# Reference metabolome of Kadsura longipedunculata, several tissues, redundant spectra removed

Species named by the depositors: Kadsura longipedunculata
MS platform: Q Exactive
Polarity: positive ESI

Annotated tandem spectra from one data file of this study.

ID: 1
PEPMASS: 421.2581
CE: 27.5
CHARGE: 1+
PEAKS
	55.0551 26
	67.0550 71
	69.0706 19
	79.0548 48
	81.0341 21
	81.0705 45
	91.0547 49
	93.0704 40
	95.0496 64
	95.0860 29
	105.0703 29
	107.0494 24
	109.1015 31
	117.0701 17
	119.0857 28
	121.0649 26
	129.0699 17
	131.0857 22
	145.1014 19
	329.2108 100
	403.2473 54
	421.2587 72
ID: Composition C24H37O6+; not identified further. (p = 0.99)

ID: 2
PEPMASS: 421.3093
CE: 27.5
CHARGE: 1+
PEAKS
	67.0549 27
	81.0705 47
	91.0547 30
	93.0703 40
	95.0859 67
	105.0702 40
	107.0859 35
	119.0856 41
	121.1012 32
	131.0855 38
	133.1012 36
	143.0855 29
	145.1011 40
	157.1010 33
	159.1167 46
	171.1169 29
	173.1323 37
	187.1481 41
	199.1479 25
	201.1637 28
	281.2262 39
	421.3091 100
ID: Composition C29H41O2+; not identified further. (p = 0.99)

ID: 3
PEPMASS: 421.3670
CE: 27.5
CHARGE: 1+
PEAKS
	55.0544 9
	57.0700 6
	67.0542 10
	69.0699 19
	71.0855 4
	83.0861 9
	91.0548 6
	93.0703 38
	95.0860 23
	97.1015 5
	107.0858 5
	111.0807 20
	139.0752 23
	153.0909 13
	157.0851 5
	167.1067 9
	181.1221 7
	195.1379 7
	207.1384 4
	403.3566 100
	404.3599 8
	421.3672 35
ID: Composition C27H49O3+; not identified further. (p = 0.99)

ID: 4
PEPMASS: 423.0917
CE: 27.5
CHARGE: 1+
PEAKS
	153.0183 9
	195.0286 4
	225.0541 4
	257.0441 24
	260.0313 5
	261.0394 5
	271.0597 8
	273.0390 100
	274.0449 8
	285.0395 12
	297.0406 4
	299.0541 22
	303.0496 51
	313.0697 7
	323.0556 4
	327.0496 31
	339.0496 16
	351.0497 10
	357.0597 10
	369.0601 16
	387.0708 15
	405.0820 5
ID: Putatively Mangiferin (C19H18O11, [M+H]+): O=c1c2cc(O)c(O)cc2oc2cc(O)c(C3OC(CO)C(O)C(O)C3O)c(O)c12 The spectrum does not separate it from 2-C-beta-Glucofuranosylmangiferin (O=c1c2cc(O)c(O)cc2oc2cc(O)c(C3OC(C(O)CO)C(O)C3O)c(O)c12). (Organoheterocyclic compounds / Benzopyrans)

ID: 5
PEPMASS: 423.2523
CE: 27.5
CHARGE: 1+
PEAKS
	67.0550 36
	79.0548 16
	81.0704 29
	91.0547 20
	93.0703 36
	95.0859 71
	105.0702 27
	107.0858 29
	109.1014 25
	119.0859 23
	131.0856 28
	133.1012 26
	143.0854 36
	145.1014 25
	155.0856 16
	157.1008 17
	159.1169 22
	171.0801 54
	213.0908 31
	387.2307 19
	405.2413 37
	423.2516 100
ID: Likely formula C27H34O4 ([M+H]+, ion C27H35O4+). (p = 0.78)

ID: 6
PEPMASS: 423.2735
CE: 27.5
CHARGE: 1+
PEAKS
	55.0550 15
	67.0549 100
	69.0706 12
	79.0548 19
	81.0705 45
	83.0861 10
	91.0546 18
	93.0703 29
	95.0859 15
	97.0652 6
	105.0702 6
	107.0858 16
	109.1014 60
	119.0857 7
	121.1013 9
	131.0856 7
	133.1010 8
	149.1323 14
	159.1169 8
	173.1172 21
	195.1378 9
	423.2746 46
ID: Composition C24H39O6+; not identified further. (p = 0.99)

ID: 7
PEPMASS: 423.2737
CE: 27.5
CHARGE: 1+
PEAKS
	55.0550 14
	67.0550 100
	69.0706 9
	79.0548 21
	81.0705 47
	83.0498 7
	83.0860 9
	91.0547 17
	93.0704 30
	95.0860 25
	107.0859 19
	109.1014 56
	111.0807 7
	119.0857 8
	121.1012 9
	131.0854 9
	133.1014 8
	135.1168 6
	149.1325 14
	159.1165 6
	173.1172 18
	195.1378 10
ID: Composition C24H39O6+; not identified further. (p = 0.99)

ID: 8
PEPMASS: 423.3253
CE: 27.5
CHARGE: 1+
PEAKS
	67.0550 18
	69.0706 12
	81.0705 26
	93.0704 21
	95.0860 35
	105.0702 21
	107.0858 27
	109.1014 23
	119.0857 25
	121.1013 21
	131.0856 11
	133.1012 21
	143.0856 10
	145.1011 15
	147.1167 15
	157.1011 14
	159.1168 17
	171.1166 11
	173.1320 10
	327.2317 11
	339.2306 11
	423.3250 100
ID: Composition C29H43O2+; not identified further. Likely class: Prenol lipids. (p = 1.00)

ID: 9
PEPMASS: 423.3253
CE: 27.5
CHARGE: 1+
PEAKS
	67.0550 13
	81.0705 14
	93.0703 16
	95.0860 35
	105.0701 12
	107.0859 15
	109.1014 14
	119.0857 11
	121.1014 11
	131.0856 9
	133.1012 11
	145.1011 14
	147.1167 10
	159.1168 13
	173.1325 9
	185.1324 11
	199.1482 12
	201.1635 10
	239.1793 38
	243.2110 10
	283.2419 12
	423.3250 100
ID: Composition C29H43O2+; not identified further. (p = 0.99)

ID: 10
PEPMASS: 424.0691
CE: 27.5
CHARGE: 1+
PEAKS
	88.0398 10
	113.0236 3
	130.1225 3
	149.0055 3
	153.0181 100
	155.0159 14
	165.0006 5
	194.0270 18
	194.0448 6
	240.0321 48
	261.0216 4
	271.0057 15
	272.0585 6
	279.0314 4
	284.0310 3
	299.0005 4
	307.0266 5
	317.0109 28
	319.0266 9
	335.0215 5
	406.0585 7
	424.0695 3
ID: Likely formula C18H17NO9S ([M+H]+, ion C18H18NO9S+). (p = 0.96).
Structure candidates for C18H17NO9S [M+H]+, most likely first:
- NC(CSc1c(C2Oc3cc(O)cc(O)c3C(=O)C2O)ccc(O)c1O)C(=O)O (in silico): 0.11
- NC(CSc1cc(C2Oc3cc(O)cc(O)c3C(=O)C2O)cc(O)c1O)C(=O)O (in silico): 0.03
- not listed: 0.86

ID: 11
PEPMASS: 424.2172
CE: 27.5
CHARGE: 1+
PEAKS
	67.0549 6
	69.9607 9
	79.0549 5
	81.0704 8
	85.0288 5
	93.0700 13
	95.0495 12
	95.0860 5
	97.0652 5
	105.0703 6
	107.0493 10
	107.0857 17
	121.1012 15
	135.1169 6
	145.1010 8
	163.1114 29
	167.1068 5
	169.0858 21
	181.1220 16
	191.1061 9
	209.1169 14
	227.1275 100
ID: Composition C18H34NO10+; not identified further. (p = 1.00)

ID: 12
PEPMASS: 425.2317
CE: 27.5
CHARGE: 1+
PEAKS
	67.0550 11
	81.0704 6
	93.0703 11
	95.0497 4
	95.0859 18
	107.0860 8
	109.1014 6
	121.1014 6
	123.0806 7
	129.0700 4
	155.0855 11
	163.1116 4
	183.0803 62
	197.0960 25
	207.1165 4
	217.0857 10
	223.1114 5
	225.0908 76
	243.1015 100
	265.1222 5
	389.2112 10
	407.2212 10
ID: Composition C26H33O5+; not identified further. (p = 0.97)

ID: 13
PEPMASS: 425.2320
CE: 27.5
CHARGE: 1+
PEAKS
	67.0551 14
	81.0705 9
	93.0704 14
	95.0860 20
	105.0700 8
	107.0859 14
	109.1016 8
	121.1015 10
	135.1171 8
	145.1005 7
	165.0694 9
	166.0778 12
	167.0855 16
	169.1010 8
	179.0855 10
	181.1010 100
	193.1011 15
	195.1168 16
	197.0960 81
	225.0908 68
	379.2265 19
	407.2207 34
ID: Composition C26H33O5+; not identified further. (p = 0.93)

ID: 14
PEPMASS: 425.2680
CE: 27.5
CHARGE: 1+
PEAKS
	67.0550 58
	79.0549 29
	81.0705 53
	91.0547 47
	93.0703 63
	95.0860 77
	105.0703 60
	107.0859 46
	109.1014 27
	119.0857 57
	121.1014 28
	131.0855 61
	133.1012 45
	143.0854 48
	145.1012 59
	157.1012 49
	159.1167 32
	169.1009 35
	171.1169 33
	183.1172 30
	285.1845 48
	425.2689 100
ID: Composition C27H37O4+; not identified further. (p = 0.96)

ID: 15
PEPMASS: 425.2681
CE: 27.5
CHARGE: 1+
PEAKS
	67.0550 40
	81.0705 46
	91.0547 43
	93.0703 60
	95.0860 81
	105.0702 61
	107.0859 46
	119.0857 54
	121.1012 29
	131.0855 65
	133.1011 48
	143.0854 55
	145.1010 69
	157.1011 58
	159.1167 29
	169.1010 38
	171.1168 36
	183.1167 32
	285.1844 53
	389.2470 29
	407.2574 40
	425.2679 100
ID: Composition C27H37O4+; not identified further. (p = 0.96)

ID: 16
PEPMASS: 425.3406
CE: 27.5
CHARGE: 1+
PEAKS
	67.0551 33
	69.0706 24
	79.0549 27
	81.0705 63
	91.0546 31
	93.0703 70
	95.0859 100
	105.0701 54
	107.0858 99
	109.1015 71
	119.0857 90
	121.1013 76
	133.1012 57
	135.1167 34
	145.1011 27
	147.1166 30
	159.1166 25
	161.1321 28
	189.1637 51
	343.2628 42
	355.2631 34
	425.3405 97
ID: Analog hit: Ursolic acid | CC1CCC2(C(=O)O)CCC3(C)C(=CCC4C5(C)CCC(O)C(C)(C)C5CCC43C)C2C1C | [M+H-H2O]+ | delta -14.0157 | -CH2. Ion formula C29H45O2+. The formula is firmer than the structure.

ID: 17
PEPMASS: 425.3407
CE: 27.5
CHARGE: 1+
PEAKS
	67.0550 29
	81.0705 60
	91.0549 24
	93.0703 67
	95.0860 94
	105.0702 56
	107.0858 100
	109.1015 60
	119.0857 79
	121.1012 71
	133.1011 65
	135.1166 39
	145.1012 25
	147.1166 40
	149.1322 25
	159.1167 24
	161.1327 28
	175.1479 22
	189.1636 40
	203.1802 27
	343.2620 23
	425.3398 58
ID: Composition C29H45O2+; not identified further. (p = 0.90)

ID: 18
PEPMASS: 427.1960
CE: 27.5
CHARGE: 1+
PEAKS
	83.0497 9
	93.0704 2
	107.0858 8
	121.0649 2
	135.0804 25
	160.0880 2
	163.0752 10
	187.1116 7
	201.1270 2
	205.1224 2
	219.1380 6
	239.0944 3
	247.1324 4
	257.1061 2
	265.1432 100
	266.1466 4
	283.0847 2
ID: Likely formula C21H30O9 ([M+H]+, ion C21H31O9+). (p = 0.95)

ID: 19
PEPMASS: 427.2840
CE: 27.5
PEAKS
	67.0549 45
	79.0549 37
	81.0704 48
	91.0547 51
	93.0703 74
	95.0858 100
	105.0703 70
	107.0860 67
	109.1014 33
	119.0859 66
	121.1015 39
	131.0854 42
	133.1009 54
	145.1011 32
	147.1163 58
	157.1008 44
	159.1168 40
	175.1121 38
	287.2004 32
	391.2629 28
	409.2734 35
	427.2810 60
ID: No confident match or formula.

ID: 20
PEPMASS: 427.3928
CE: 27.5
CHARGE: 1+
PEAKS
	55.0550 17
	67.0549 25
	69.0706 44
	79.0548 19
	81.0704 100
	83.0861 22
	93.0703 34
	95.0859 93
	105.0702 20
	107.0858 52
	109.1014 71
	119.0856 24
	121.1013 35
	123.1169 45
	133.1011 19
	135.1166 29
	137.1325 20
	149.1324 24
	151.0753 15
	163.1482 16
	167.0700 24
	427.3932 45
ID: Tentative: lanosterol (C30H50O, [M+H]+), CC(C)=CCCC(C)C1CCC2(C)C3=C(CCC12C)C1(C)CCC(O)C(C)(C)C1CC3, or a close isomer. Compound class: Lipids and lipid-like molecules / Prenol lipids.
